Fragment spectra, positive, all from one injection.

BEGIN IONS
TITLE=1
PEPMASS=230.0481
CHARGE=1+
184.0427 100 C8H10NO2S+
230.0482 77 C9H12NO4S+ precursor
126.0550 30 C6H8NO2+
100.0756 12 C5H10NO+
84.0810 11 C5H10N+
115.0213 10 C5H7OS+
135.0276 9
140.0702 9 C7H10NO2+
156.0477 8 C7H10NOS+
70.0654 7 C4H8N+
134.0352 6
133.0320 6 C5H9O2S+
146.0924 6
84.9597 6
202.0530 6 C8H12NO3S+
86.9900 6 C3H3OS+
166.0321 5 C8H8NOS+
192.9109 4
58.9954 4 C2H3S+
185.0461 4
72.0811 4
150.0550 4
END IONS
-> Tentative composition C9H12NO4S+. It comes off at 0.5 min.

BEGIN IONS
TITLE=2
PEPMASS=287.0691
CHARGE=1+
184.0428 100 C8H10NO2S+
259.0751 51 C10H15N2O4S+
287.0688 49 C11H15N2O5S+ precursor
138.0371 36 C7H8NS+
241.0644 35 C10H13N2O3S+
84.0811 19 C5H10N+
229.0645 14 C9H13N2O3S+
98.0601 13 C5H8NO+
126.0551 12 C6H8NO2+
70.0655 6 C4H8N+
100.0758 6 C5H10NO+
81.0337 5 C5H5O+
156.0477 5 C7H10NOS+
124.0751 4 C7H10NO+
89.0420 4 C4H9S+
264.8724 4
110.0603 4 C6H8NO+
166.0873 4
208.8815 4
226.8945 4
85.0842 4
72.0810 3
END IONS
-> Ion formula C11H15N2O5S+; adduct and structure open. It comes off at 0.6 min.

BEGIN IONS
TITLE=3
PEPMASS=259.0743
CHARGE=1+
142.0323 100 C6H8NOS+
241.0641 25 C10H13N2O3S+
170.0276 16 C7H8NO2S+
259.0762 4 C10H15N2O4S+ precursor
199.0540 4
232.0735 4
114.0377 4
253.8822 3
80.0501 3
241.1022 3
142.9727 3
197.8924 3
165.8481 2
55.0185 2
86.0971 2
END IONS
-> Likely formula C10H14N2O4S ([M+H]+, ion C10H15N2O4S+). Likely class: Carboxylic acids and derivatives. It comes off at 1.2 min.

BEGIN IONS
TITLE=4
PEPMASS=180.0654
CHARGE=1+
120.0807 100
108.0444 91 C6H6NO+
152.0706 48 C8H10NO2+
134.0602 44 C8H8NO+
180.0658 29 C9H10NO3+ precursor
116.9721 19
111.9683 12
155.9747 9
121.0647 9 C8H9O+
129.9794 8
70.9421 7
84.9599 5
113.9643 5
74.9485 5
103.9370 5
106.0656 5 C7H8N+
END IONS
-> Ion formula C9H10NO3+; adduct and structure open. It comes off at 1.3 min.
Possible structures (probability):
  2-[2-formyl-5-(hydroxymethyl)pyrrol-1-yl]propanoic acid, CC(C(=O)O)n1c(C=O)ccc1CO as [M+H-H2O]+ (in silico), p=12%
  CC1C(=O)OCc2ccc(C=O)n21 as [M+H]+, p=8%
  other, p=80%

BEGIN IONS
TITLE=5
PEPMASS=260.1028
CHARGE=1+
141.0658 100 C6H9N2O2+
260.1033 69 C13H14N3O3+ precursor
120.0444 41 C7H6NO+
232.1079 37 C12H14N3O2+
237.9081 27
161.0711 7 C9H9N2O+
217.9676 6
62.9464 5
END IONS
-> Tentative composition C13H14N3O3+. It comes off at 1.5 min.

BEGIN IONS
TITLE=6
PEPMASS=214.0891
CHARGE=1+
170.1177 100 C9H16NO2+
126.0912 63 C7H12NO+
144.0806 59 C10H10N+
100.0757 44 C5H10NO+
198.1118 11
169.0613 8
74.0968 6 C4H12N+
92.0178 5
END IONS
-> Likely formula C10H15NO2S ([M+H]+, ion C10H16NO2S+). It comes off at 1.7 min.

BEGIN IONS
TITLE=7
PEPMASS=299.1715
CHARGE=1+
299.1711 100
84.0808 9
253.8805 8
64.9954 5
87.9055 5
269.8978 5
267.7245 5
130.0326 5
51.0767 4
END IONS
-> No annotation. It comes off at 1.9 min.

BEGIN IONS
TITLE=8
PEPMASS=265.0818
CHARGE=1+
265.0820 100 C12H13N2O5+ precursor
247.0718 93 C12H11N2O4+
221.0556 63 C10H9N2O4+
72.0812 49
208.8843 18
177.0664 16 C9H9N2O2+
130.0867 11
226.8944 11
84.0813 9
166.0876 7
203.0458 6 C10H7N2O3+
219.0777 6 C11H11N2O3+
237.9095 6
107.0492 5 C7H7O+
186.9999 5
195.0206 5
218.2794 4
END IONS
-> Tentative composition C12H13N2O5+. It comes off at 2.0 min.

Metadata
Organism or sample type: Rattus norvegicus
Instrument: Q Exactive
Study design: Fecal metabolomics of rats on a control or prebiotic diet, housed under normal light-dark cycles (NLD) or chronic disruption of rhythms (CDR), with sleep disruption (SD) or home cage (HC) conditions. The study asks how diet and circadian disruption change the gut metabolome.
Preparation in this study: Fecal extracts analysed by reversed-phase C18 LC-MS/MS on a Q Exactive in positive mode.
Run details: material: feces; treatment: prebiotic diet
Data set: ONR Primary - Rat - fecal
MassIVE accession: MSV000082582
